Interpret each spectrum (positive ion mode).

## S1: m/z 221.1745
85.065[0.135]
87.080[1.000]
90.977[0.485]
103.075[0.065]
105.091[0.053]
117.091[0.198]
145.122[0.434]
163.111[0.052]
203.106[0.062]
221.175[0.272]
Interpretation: Ion C11H25O4+, likely [M+H]+ of C11H24O4; structure open. Class: Organooxygen compounds. (p = 0.98). Observed at 2.6 min.
Annotated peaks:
  m/z 85.065 C5H9O+
  m/z 87.080 C5H11O+
  m/z 103.075 C5H11O2+
  m/z 105.091 C5H13O2+
  m/z 117.091 C6H13O2+
  m/z 145.122 C8H17O2+ (C3H8O2 lost)
  m/z 221.175 C11H25O4+ precursor

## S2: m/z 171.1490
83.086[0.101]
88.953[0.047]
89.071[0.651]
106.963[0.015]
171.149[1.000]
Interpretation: Ion C9H19N2O+, likely [M+H]+ of C9H18N2O; structure open. (p = 0.93). Observed at 2.6 min.
Annotated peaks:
  m/z 83.086 C6H11+ (C3H8N2O lost)
  m/z 89.071 C3H9N2O+ (C6H10 lost)
  m/z 171.149 C9H19N2O+ precursor
Possible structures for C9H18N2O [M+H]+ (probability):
  2-amino-N-cyclohexylpropanamide, CC(N)C(=O)NC1CCCCC1 (0.08)
  2-(methylamino)-N-(1-methylcyclopentyl)acetamide, CNCC(=O)NC1(C)CCCC1 (0.04)
  1-Cyclohexyl-3-ethylurea, CCNC(=O)NC1CCCCC1 (0.04)
  none of these (0.84)

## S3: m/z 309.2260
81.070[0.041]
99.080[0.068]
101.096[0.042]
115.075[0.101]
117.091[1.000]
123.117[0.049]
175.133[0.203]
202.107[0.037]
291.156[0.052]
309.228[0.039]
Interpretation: Ion C15H33O6+, likely [M+H]+ of C15H32O6; structure open. Class: Organooxygen compounds. (p = 0.98). Observed at 2.7 min.
Annotated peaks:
  m/z 81.070 C6H9+
  m/z 99.080 C6H11O+
  m/z 101.096 C6H13O+
  m/z 115.075 C6H11O2+
  m/z 117.091 C6H13O2+
  m/z 123.117 C9H15+
  m/z 175.133 C9H19O3+
  m/z 309.228 C15H33O6+ precursor
Possible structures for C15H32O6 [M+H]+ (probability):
  PPG (5), CC(O)COC(C)COC(C)COC(C)COC(C)CO (0.20)
  OCCCOCCCOCCCOCCCOCCCO (0.10)
  CC(O)COCC(C)OC(C)COCC(C)OC(C)CO (0.08)
  CC(O)COC(C)COCC(C)OCC(C)OCC(C)O (0.05)
  CC(O)COCC(C)OCC(C)OCC(C)OCC(C)O (in silico) (0.03)
  none of these (0.54)

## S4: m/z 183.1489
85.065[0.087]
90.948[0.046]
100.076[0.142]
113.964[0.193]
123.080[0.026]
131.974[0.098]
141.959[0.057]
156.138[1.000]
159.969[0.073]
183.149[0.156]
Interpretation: Ion C10H19N2O+, likely [M+H]+ of C10H18N2O; structure open. (p = 0.93). Observed at 2.7 min.
Annotated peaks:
  m/z 85.065 C5H9O+ (C5H10N2 lost)
  m/z 100.076 C5H10NO+ (C5H9N lost)
  m/z 156.138 C9H18NO+ (HCN lost)
  m/z 183.149 C10H19N2O+ precursor

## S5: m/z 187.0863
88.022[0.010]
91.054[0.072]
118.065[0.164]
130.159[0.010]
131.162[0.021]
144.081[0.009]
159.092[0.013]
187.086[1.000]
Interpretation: Ion C11H11N2O+, likely [M+H]+ of C11H10N2O; structure open. (p = 0.73). Observed at 2.7 min.
Annotated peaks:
  m/z 91.054 C7H7+ (C4H4N2O lost)
  m/z 118.065 C8H8N+ (C3H3NO lost)
  m/z 144.081 C10H10N+ (HNCO lost)
  m/z 159.092 C10H11N2+ (CO lost)
  m/z 187.086 C11H11N2O+ precursor
Possible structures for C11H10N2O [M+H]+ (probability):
  4-benzylidene-2-methyl-1H-imidazol-5-one, CC1=NC(=Cc2ccccc2)C(=O)N1 (0.42)
  2-methyl-3H-cycloocta[d]pyrimidin-4-one, Cc1nc2c(c(=O)[nH]1)C=CC=CC=C2 (0.04)
  none of these (0.54)

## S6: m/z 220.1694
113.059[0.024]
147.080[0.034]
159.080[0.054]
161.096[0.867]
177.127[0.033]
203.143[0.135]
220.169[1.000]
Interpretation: The ion is C14H22NO+. (p = 1.00). Observed at 2.8 min.
Annotated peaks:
  m/z 161.096 C11H13O+ (C3H9N lost)
  m/z 203.143 C14H19O+ (NH3 lost)
  m/z 220.169 C14H22NO+ precursor

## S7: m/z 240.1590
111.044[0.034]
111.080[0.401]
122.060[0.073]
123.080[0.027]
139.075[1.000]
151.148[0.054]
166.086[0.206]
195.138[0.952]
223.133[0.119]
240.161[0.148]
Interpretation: The ion is C13H22NO3+. (p = 0.99). Observed at 2.8 min.
Annotated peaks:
  m/z 111.080 C7H11O+
  m/z 122.060 C7H8NO+
  m/z 139.075 C8H11O2+
  m/z 151.148 C11H19+ (C2H3NO3 lost)
  m/z 166.086 C9H12NO2+ (C4H10O lost)
  m/z 195.138 C12H19O2+ (CH3NO lost)
  m/z 223.133 C13H19O3+ (NH3 lost)
  m/z 240.161 C13H22NO3+ precursor

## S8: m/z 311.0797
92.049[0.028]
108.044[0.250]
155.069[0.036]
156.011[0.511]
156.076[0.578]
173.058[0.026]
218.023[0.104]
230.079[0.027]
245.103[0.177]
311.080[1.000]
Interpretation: Sulfadimethoxine, C12H14N4O4S, [M+H]+, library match (level 2). SMILES COc1cc(NS(=O)(=O)c2ccc(N)cc2)nc(OC)n1. Class: Benzene and substituted derivatives. Observed at 2.9 min.
Annotated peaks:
  m/z 92.049 C6H6N+ (piece *c1ccc(N)cc1)
  m/z 108.044 C6H6NO+
  m/z 156.011 C6H6NO2S+ (piece *S(=O)(=O)c1ccc(N)cc1)
  m/z 156.076 C6H10N3O2+ (piece *Nc1cc(OC)nc(OC)n1)
  m/z 218.023 C6H8N3O4S+ (piece *S(=O)(=O)Nc1cc(OC)nc(OC)n1)
  m/z 245.103 C12H13N4O2+ (H2O2S lost)
  m/z 311.080 C12H15N4O4S+ precursor

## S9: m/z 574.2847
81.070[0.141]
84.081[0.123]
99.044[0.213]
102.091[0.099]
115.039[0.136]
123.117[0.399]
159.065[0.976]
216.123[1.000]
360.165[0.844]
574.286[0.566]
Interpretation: Ion formula probably C27H44NO12+. (p = 0.78). Observed at 2.9 min.
Annotated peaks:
  m/z 81.070 C6H9+
  m/z 84.081 C5H10N+
  m/z 99.044 C5H7O2+
  m/z 102.091 C5H12NO+
  m/z 115.039 C5H7O3+
  m/z 123.117 C9H15+
  m/z 159.065 C7H11O4+
  m/z 216.123 C10H18NO4+
  m/z 360.165 C16H26NO8+
  m/z 574.286 C27H44NO12+ precursor

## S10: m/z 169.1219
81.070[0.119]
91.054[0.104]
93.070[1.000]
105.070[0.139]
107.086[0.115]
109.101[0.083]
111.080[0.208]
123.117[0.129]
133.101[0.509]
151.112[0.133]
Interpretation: Ion C10H17O2+, likely [M+H]+ of C10H16O2; structure open. (p = 0.85). Observed at 2.9 min.
Annotated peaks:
  m/z 81.070 C6H9+ (C4H8O2 lost)
  m/z 91.054 C7H7+ (C3H10O2 lost)
  m/z 93.070 C7H9+ (C3H8O2 lost)
  m/z 105.070 C8H9+ (C2H8O2 lost)
  m/z 107.086 C8H11+ (C2H6O2 lost)
  m/z 109.101 C8H13+ (C2H4O2 lost)
  m/z 111.080 C7H11O+ (C3H6O lost)
  m/z 123.117 C9H15+ (CH2O2 lost)
  m/z 133.101 C10H13+ (2 H2O lost)
  m/z 151.112 C10H15O+ (H2O lost)

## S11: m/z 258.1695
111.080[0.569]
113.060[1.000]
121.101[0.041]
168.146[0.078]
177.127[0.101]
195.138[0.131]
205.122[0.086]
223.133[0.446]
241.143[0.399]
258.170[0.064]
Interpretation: The ion is C13H24NO4+. Class: Lactones. (p = 1.00). Observed at 3.0 min.
Annotated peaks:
  m/z 111.080 C7H11O+
  m/z 113.060 C6H9O2+
  m/z 121.101 C9H13+
  m/z 177.127 C12H17O+ (CH7NO3 lost)
  m/z 195.138 C12H19O2+ (CH5NO2 lost)
  m/z 205.122 C13H17O2+ (2 H2O + NH3 lost)
  m/z 223.133 C13H19O3+ (H2O + NH3 lost)
  m/z 241.143 C13H21O4+ (NH3 lost)
  m/z 258.170 C13H24NO4+ precursor

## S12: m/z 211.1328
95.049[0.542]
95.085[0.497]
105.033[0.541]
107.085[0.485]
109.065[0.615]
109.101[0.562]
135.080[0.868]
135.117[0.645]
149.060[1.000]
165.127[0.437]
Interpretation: The ion is C12H19O3+. (p = 1.00). Observed at 3.0 min.
Annotated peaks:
  m/z 95.049 C6H7O+
  m/z 95.085 C7H11+
  m/z 105.033 C7H5O+
  m/z 107.085 C8H11+
  m/z 109.065 C7H9O+
  m/z 109.101 C8H13+
  m/z 135.080 C9H11O+ (C3H8O2 lost)
  m/z 135.117 C10H15+ (C2H4O3 lost)
  m/z 149.060 C9H9O2+ (C3H10O lost)
  m/z 165.127 C11H17O+ (CH2O2 lost)

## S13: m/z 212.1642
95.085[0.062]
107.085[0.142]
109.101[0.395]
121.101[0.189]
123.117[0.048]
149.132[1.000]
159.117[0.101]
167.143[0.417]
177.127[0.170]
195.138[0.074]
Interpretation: The ion is C12H22NO2+. (p = 1.00). Observed at 3.0 min.
Annotated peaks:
  m/z 95.085 C7H11+
  m/z 107.085 C8H11+
  m/z 109.101 C8H13+
  m/z 121.101 C9H13+ (C3H9NO2 lost)
  m/z 123.117 C9H15+ (C3H7NO2 lost)
  m/z 149.132 C11H17+ (CH5NO2 lost)
  m/z 159.117 C12H15+ (2 H2O + NH3 lost)
  m/z 167.143 C11H19O+ (CH3NO lost)
  m/z 177.127 C12H17O+ (H2O + NH3 lost)
  m/z 195.138 C12H19O2+ (NH3 lost)

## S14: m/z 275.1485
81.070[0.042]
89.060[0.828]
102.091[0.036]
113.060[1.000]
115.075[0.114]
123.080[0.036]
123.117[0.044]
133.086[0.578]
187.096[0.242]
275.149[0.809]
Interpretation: The ion is C13H23O6+. (p = 0.94). Observed at 3.0 min.
Annotated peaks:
  m/z 81.070 C6H9+
  m/z 89.060 C4H9O2+
  m/z 113.060 C6H9O2+
  m/z 115.075 C6H11O2+
  m/z 123.117 C9H15+
  m/z 133.086 C6H13O3+
  m/z 187.096 C9H15O4+ (C4H8O2 lost)
  m/z 275.149 C13H23O6+ precursor

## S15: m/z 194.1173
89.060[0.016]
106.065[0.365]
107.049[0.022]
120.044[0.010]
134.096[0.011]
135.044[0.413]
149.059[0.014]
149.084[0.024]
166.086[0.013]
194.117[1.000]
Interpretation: Ion C11H16NO2+, likely [M+H]+ of C11H15NO2; structure open. (p = 0.98). Observed at 3.0 min.
Annotated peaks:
  m/z 106.065 C7H8N+ (C4H8O2 lost)
  m/z 107.049 C7H7O+ (C4H9NO lost)
  m/z 135.044 C8H7O2+ (C3H9N lost)
  m/z 194.117 C11H16NO2+ precursor
Possible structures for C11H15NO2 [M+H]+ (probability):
  ethyl 3-(4-aminophenyl)propanoate, CCOC(=O)CCc1ccc(N)cc1 (0.12)
  none of these (0.88)

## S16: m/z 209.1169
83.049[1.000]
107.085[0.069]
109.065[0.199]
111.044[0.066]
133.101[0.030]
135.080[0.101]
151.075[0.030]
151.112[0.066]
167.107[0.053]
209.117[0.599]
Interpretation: The ion is C12H17O3+. (p = 0.99). Observed at 3.1 min.
Annotated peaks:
  m/z 83.049 C5H7O+
  m/z 107.085 C8H11+
  m/z 109.065 C7H9O+
  m/z 111.044 C6H7O2+ (C6H10O lost)
  m/z 135.080 C9H11O+ (C3H6O2 lost)
  m/z 151.112 C10H15O+ (C2H2O2 lost)
  m/z 167.107 C10H15O2+ (C2H2O lost)
  m/z 209.117 C12H17O3+ precursor

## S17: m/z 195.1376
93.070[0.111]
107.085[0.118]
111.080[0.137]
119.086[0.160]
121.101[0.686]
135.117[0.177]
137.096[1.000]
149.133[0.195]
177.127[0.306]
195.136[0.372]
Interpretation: The ion is C12H19O2+. (p = 1.00). Observed at 3.1 min.
Annotated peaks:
  m/z 93.070 C7H9+
  m/z 107.085 C8H11+ (C4H8O2 lost)
  m/z 111.080 C7H11O+ (C5H8O lost)
  m/z 119.086 C9H11+ (C3H8O2 lost)
  m/z 121.101 C9H13+ (C3H6O2 lost)
  m/z 135.117 C10H15+ (C2H4O2 lost)
  m/z 137.096 C9H13O+ (C3H6O lost)
  m/z 149.133 C11H17+ (CH2O2 lost)
  m/z 177.127 C12H17O+ (H2O lost)
  m/z 195.136 C12H19O2+ precursor

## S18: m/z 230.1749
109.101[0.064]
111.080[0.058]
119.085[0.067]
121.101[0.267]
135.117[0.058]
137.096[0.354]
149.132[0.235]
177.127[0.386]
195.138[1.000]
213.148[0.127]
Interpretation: Ion C12H24NO3+, likely [M+NH4]+ of C12H20O3; structure open. Class: Lactones. (p = 0.97). Observed at 3.1 min.
Annotated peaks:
  m/z 109.101 C8H13+
  m/z 111.080 C7H11O+
  m/z 119.085 C9H11+
  m/z 121.101 C9H13+
  m/z 135.117 C10H15+ (C2H9NO3 lost)
  m/z 137.096 C9H13O+ (C3H11NO2 lost)
  m/z 149.132 C11H17+ (CH7NO3 lost)
  m/z 177.127 C12H17O+ (2 H2O + NH3 lost)
  m/z 195.138 C12H19O2+ (H2O + NH3 lost)
  m/z 213.148 C12H21O3+ (NH3 lost)

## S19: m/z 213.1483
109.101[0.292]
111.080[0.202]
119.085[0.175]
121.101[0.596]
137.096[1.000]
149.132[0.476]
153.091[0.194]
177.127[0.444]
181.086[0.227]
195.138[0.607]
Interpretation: Ion C12H21O3+, likely [M+H]+ of C12H20O3; structure open. (p = 0.94). Observed at 3.1 min.
Annotated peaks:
  m/z 109.101 C8H13+
  m/z 111.080 C7H11O+
  m/z 119.085 C9H11+ (C3H10O3 lost)
  m/z 121.101 C9H13+ (C3H8O3 lost)
  m/z 137.096 C9H13O+ (C3H8O2 lost)
  m/z 149.132 C11H17+ (CH2O2 + H2O lost)
  m/z 153.091 C9H13O2+ (C3H8O lost)
  m/z 177.127 C12H17O+ (2 H2O lost)
  m/z 195.138 C12H19O2+ (H2O lost)

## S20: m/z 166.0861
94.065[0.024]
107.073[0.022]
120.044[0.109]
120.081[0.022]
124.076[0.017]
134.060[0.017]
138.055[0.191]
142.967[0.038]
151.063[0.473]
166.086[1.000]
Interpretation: Ion C9H12NO2+, likely [M+H]+ of C9H11NO2; structure open. (p = 0.74). Observed at 3.1 min.
Annotated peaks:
  m/z 94.065 C6H8N+ (C3H4O2 lost)
  m/z 120.044 C7H6NO+ (C2H6O lost)
  m/z 120.081 C8H10N+ (CH2O2 lost)
  m/z 138.055 C7H8NO2+ (C2H4 lost)
  m/z 151.063 C8H9NO2+•
  m/z 166.086 C9H12NO2+ precursor

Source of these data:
Source: Homo sapiens
MS platform: Q Exactive
Study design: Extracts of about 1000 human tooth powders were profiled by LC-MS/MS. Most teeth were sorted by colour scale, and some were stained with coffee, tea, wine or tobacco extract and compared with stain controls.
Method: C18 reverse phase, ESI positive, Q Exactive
Clinical group: no disease reported
Extract: methanol-water (1:1)
Material: tooth powder
Title: phase2 1000 teeth
Accession: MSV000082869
